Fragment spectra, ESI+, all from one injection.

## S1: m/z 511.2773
(70.066 11) C4H8N+ / (81.071 10) C6H9+ / (91.055 10) C7H7+ / (93.070 11) C7H9+ / (105.070 10) C8H9+
(107.086 12) C8H11+ / (121.101 14) C9H13+ / (122.060 18) C7H8NO+ / (139.087 37) C7H11N2O+ / (140.071 12) C7H10NO2+
(164.070 14) C9H10NO2+ / (183.077 31) C8H11N2O3+ / (253.159 10) C18H21O+ / (277.159 18) C20H21O+ / (317.104 14)
(457.248 27) C29H33N2O3+ loss of 3 H2O / (475.259 100) C29H35N2O4+ loss of 2 H2O / (493.269 72) C29H37N2O5+ loss of H2O
Call: Likely formula C29H38N2O6 ([M+H]+, ion C29H39N2O6+). (p = 0.99). RT 11.7 min.

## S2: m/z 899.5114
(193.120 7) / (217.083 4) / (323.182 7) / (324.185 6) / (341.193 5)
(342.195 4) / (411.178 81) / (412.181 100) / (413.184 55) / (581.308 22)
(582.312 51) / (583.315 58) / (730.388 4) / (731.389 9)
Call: Unknown. RT 11.8 min.

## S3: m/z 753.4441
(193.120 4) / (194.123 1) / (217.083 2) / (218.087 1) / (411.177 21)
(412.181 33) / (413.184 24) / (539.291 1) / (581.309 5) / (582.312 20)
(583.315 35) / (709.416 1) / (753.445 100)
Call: Unassigned. RT 11.9 min.

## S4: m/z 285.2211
(81.070 20) C6H9+ / (93.070 18) C7H9+ / (95.086 22) C7H11+ / (105.070 18) C8H9+ / (107.086 19) C8H11+
(109.101 24) C8H13+ / (119.086 18) C9H11+ / (121.101 17) C9H13+ / (131.086 15) C10H11+ / (133.101 16) C10H13+
(145.101 31) C11H13+ / (157.101 16) C12H13+ / (159.117 26) C12H15+ / (173.132 19) C13H17+ / (197.132 16) C15H17+ loss of C5H12O
(211.148 18) C16H19+ loss of C4H10O / (267.211 40) C20H27+ loss of H2O / (285.221 100) C20H29O+ precursor
Call: The ion is C20H29O+. (p = 1.00). RT 12.2 min.

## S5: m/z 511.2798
(100.040 62) C4H6NO2+ / (109.101 38) C8H13+ / (121.101 23) C9H13+ / (144.029 28) C5H6NO4+ / (154.050 35) C7H8NO3+
(251.179 42) C19H23+ / (269.190 37) C19H25O+ / (279.174 23) C20H23O+ / (321.185 28) C22H25O2+ / (352.191 51) C22H26NO3+
(374.211 26) C25H28NO2+ / (392.222 37) C25H30NO3+ / (402.206 34) C26H28NO3+ / (420.216 100) C26H30NO4+ loss of C3H9NO2 / (438.227 59) C26H32NO5+ loss of C3H7NO
(475.259 26) C29H35N2O4+ loss of 2 H2O / (493.269 56) C29H37N2O5+ loss of H2O / (511.278 44) C29H39N2O6+ precursor
Call: Likely formula C29H38N2O6 ([M+H]+, ion C29H39N2O6+). (p = 0.98). RT 13.3 min.
Possible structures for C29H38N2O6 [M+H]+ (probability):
Maltophilin, CCC1CC2CC3C4CC=CC(=O)NCCC(O)C5NC(=O)C(=C(O)C=CC4CC(=O)C3C2C1C)C5=O, p=0.10
other, p=0.90

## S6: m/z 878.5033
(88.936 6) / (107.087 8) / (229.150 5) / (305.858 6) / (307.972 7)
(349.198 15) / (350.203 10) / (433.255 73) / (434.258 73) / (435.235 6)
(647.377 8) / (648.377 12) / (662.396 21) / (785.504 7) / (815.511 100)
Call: No confident match or formula. RT 14.1 min.

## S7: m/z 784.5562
(81.070 10) C6H9+ / (93.070 11) C7H9+ / (95.086 13) C7H11+ / (107.086 100) C8H11+ / (121.101 12) C9H13+
(123.081 31) C8H11O+ / (125.096 79) C8H13O+ / (135.080 19) C9H11O+ / (149.096 45) C10H13O+ / (153.091 51) C9H13O2+
(167.107 37) C10H15O2+ / (185.117 75) C10H17O3+ / (247.169 11) C16H23O2+ / (265.180 17) C16H25O3+ / (461.326 16) C28H45O5+
(653.442 11) C40H61O7+ / (671.451 36) C40H63O8+ / (689.462 14) C40H65O9+ loss of C3H13NO2
Call: Likely formula C43H74O11 ([M+NH4]+, ion C43H78NO11+). (p = 0.94). RT 14.8 min.

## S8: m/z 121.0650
(79.055 11) C6H7+ loss of C2H2O / (84.960 3) / (86.004 5) / (91.055 35) C7H7+ loss of CH2O / (92.050 2)
(93.053 11) / (93.070 63) C7H9+ loss of CO / (95.009 2) / (95.050 22) C6H7O+ loss of C2H2 / (103.055 39) C8H7+ loss of H2O
(105.045 4) / (105.070 11) / (119.086 2) / (121.065 100) C8H9O+ precursor
Call: The ion is C8H9O+. Class: Benzene and substituted derivatives. (p = 1.00). RT 16.0 min.

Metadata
Organism listed for the study: Streptomyces
Acquired on: Q Exactive
Sample: medium: MYM; extract: methanol; genotype: wild type
Dataset: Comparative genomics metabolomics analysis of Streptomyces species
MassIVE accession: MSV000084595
